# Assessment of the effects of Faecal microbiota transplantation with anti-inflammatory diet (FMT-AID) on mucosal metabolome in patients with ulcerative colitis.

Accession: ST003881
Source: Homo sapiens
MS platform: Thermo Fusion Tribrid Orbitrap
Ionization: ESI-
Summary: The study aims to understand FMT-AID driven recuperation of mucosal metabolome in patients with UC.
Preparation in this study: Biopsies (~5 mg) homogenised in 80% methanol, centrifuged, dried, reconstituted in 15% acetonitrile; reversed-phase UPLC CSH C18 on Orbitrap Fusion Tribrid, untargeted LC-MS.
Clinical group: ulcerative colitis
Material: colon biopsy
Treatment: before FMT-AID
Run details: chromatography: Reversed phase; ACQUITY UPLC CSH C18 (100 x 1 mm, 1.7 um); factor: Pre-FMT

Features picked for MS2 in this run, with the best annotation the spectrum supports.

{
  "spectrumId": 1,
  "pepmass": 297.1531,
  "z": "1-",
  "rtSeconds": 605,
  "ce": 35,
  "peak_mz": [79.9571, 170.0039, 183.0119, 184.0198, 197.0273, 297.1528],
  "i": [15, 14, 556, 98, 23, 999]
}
C16H25O3S-; most likely C16H26O3S as [M-H]-. No structure assigned.
Chance of each structure for C16H26O3S [M-H]-: 4-decan-3-ylbenzenesulfonic acid, CCCCCCCC(CC)c1ccc(S(=O)(=O)O)cc1 (0.19); 4-decan-2-ylbenzenesulfonic acid, CCCCCCCCC(C)c1ccc(S(=O)(=O)O)cc1 (0.07); 4-decylbenzenesulfonic acid, CCCCCCCCCCc1ccc(S(=O)(=O)O)cc1 (0.05); 4-decan-5-ylbenzenesulfonic acid, CCCCCC(CCCC)c1ccc(S(=O)(=O)O)cc1 (0.04); C10-LAS, CCCCCCC(CCC)c1ccc(S(=O)(=O)O)cc1 (0.04); not listed (0.61)

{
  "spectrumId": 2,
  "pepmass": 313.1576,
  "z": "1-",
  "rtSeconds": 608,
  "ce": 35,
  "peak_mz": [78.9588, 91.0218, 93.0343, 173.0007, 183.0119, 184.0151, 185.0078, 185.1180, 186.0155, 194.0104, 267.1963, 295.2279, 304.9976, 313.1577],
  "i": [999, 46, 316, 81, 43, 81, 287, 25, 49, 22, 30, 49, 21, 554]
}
C16H26O4P-; most likely C16H27O4P as [M-H]-. No structure assigned. Class: Organic phosphoric acids and derivatives.
Chance of each structure for C16H27O4P [M-H]-: decyl phenyl hydrogen phosphate, CCCCCCCCCCOP(=O)(O)Oc1ccccc1 (0.28); 8-methylnonyl phenyl hydrogen phosphate, CC(C)CCCCCCCOP(=O)(O)Oc1ccccc1 (0.28); not listed (0.44)

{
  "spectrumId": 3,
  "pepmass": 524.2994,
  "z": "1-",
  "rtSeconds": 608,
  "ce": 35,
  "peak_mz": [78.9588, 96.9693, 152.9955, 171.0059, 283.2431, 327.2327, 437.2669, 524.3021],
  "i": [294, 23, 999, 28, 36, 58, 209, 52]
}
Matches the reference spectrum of LPS 18:0: C24H48NO9P, ion [M-H]-.

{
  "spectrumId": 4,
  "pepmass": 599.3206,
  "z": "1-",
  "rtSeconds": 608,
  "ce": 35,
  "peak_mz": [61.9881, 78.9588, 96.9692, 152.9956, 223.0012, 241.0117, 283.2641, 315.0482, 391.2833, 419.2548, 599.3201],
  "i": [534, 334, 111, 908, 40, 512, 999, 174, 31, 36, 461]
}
LPI 18:0, C27H53O12P, [M-H]-; lysophosphatidylinositol by its class-specific fragments. The spectrum gives chain length, not branching or attachment site.

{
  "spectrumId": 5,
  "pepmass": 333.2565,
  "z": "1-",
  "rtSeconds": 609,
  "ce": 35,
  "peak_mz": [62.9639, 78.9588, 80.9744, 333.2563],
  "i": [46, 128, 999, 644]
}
C18H38O3P-; most likely C18H39O3P as [M-H]-. No structure assigned.
Chance of each structure for C18H39O3P [M-H]-: CCCCCCCCCCCCCCCCCCO[PH](=O)O (0.29); octadecan-3-yl dihydrogen phosphite, CCCCCCCCCCCCCCCC(CC)OP(O)O (0.03); CC(C)CCCCCCCCCCCCCCCOP(O)O (in silico) (0.03); not listed (0.65)

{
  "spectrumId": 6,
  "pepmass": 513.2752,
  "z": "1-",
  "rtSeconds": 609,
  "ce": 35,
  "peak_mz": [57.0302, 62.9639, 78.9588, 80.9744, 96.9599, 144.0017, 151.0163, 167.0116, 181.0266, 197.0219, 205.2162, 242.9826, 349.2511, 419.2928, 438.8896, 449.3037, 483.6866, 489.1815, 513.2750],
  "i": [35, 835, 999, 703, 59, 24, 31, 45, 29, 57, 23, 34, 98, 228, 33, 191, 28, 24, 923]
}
Precursor ion composition C23H47O8P2-; no structure assigned.

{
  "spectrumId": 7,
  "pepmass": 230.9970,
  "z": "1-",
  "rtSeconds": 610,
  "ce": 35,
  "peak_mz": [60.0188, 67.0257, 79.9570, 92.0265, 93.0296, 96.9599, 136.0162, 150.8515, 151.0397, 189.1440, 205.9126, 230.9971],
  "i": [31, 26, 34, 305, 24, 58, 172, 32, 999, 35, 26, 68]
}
C8H7O6S-; most likely C8H8O6S as [M-H]-. No structure assigned.
Chance of each structure for C8H8O6S [M-H]-: methyl-4-hydroxybenzoate O-sulfate, COC(=O)c1ccc(OS(=O)(=O)O)cc1 (0.49); Vanillin-4-sulfate, COc1cc(C=O)ccc1OS(=O)(=O)O (0.04); COC(=O)c1cccc(OS(=O)(=O)O)c1 (in silico) (0.03); not listed (0.44)

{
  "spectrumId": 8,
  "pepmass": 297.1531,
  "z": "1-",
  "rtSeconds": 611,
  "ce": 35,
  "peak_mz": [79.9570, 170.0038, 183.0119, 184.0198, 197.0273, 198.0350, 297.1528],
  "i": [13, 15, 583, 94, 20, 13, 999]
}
C16H25O3S-; most likely C16H26O3S as [M-H]-. No structure assigned.
Chance of each structure for C16H26O3S [M-H]-: 4-decan-3-ylbenzenesulfonic acid, CCCCCCCC(CC)c1ccc(S(=O)(=O)O)cc1 (0.19); 4-decan-2-ylbenzenesulfonic acid, CCCCCCCCC(C)c1ccc(S(=O)(=O)O)cc1 (0.07); 4-decylbenzenesulfonic acid, CCCCCCCCCCc1ccc(S(=O)(=O)O)cc1 (0.05); 4-decan-5-ylbenzenesulfonic acid, CCCCCC(CCCC)c1ccc(S(=O)(=O)O)cc1 (0.04); C10-LAS, CCCCCCC(CCC)c1ccc(S(=O)(=O)O)cc1 (0.04); not listed (0.61)

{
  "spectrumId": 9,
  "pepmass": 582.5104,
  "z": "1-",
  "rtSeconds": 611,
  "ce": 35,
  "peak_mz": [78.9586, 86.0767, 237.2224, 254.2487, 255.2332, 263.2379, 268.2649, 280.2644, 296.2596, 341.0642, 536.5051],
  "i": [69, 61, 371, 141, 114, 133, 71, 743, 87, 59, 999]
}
The ion is C35H68NO5-. Class: Sphingolipids.

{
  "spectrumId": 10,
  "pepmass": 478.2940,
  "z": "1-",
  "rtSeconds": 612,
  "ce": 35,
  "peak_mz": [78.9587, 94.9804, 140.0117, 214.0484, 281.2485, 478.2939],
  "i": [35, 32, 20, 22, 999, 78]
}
Level 3: LPE 18:1 | C23H46NO7P | [M-H]-.

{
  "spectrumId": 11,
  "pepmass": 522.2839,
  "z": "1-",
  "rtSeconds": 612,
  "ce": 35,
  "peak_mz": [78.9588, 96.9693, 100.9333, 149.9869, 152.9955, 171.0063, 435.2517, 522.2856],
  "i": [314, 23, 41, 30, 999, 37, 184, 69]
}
The ion is C24H45NO9P-. Class: Glycerophospholipids.

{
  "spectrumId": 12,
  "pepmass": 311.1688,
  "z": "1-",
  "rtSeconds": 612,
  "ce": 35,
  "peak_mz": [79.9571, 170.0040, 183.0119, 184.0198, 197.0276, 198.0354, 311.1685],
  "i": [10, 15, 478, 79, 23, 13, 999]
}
C17H27O3S-; most likely C17H28O3S as [M-H]-. No structure assigned. Class: Benzene and substituted derivatives.
Chance of each structure for C17H28O3S [M-H]-: 4-undecan-3-ylbenzenesulfonic acid, CCCCCCCCC(CC)c1ccc(S(=O)(=O)O)cc1 (0.13); 4-undecan-6-ylbenzenesulfonic acid, CCCCCC(CCCCC)c1ccc(S(=O)(=O)O)cc1 (0.11); C11-LAS, CCCCCCC(CCCC)c1ccc(S(=O)(=O)O)cc1 (0.07); 4-undecan-2-ylbenzenesulfonic acid, CCCCCCCCCC(C)c1ccc(S(=O)(=O)O)cc1 (0.07); not listed (0.62)
